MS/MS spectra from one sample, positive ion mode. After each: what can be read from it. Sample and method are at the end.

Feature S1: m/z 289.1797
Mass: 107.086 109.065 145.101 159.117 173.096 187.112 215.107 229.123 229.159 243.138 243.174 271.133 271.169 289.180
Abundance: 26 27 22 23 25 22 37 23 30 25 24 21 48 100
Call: The ion is C18H25O3+. Observed at 529 s.
Annotated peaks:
- 289.180 = precursor
- 271.169 = C18H23O2+
- 243.174 = C17H23O+
- 243.138 = C16H19O2+
- 229.159 = C16H21O+
- 229.123 = C15H17O2+
- 215.107 = C14H15O2+
- 187.112 = C13H15O+
- 173.096 = C12H13O+
- 159.117 = C12H15+
- 109.065 = C7H9O+
- 107.086 = C8H11+

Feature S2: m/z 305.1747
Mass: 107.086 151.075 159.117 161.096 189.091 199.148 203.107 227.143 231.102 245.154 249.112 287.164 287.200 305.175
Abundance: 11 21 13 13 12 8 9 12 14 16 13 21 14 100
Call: The ion is C18H25O4+. Observed at 533 s.
Annotated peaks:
- 305.175 = precursor
- 287.164 = C18H23O3+
- 249.112 = C14H17O4+
- 245.154 = C16H21O2+
- 231.102 = C14H15O3+
- 227.143 = C16H19O+
- 203.107 = C13H15O2+
- 199.148 = C15H19+
- 189.091 = C12H13O2+
- 161.096 = C11H13O+
- 159.117 = C12H15+
- 151.075 = C9H11O2+
- 107.086 = C8H11+

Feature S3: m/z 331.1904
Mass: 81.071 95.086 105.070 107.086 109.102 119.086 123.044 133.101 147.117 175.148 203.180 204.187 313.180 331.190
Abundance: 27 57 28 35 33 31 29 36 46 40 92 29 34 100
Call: The ion is C20H27O4+. Observed at 530 s.
Annotated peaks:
- 331.190 = precursor
- 313.180 = C20H25O3+
- 204.187 = C15H24+•
- 203.180 = C15H23+
- 175.148 = C13H19+
- 147.117 = C11H15+
- 123.044 = C7H7O2+
- 119.086 = C9H11+
- 109.102 = C8H13+
- 107.086 = C8H11+
- 105.070 = C8H9+
- 95.086 = C7H11+
- 81.071 = C6H9+

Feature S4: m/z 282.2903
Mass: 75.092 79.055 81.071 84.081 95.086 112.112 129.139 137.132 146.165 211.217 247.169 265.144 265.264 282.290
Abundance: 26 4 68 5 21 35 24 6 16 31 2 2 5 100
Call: Likely formula C17H35N3 ([M+H]+, ion C17H36N3+). Observed at 531 s.
Annotated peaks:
- 282.290 = precursor
- 265.264 = C17H33N2+
- 211.217 = C13H27N2+
- 146.165 = C7H20N3+
- 137.132 = C10H17+
- 129.139 = C7H17N2+
- 112.112 = C7H14N+
- 95.086 = C7H11+
- 84.081 = C5H10N+
- 81.071 = C6H9+
- 79.055 = C6H7+
- 75.092 = C3H11N2+
Possible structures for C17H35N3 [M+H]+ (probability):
- CC(C)=CCCC(C)=CCNCCCNCCCCN (in silico), p=8%
- CC(C)=CCCC(C)=CCNCCCCNCCCN (in silico), p=6%
- something else, p=86%

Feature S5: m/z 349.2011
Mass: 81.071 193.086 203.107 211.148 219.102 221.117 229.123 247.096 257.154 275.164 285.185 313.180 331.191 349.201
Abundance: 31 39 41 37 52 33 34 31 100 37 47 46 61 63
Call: The ion is C20H29O5+. Observed at 532 s.
Annotated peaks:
- 349.201 = precursor
- 331.191 = C20H27O4+
- 313.180 = C20H25O3+
- 285.185 = C19H25O2+
- 275.164 = C17H23O3+
- 257.154 = C17H21O2+
- 247.096 = C14H15O4+
- 229.123 = C15H17O2+
- 219.102 = C13H15O3+
- 211.148 = C16H19+
- 203.107 = C13H15O2+
- 193.086 = C11H13O3+
- 81.071 = C6H9+

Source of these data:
Source given for the study: environmental samples
MS platform: Q Exactive
Preparation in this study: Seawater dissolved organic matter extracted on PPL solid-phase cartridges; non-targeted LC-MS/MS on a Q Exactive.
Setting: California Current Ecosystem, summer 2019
Extract: PPL solid-phase extraction
Material: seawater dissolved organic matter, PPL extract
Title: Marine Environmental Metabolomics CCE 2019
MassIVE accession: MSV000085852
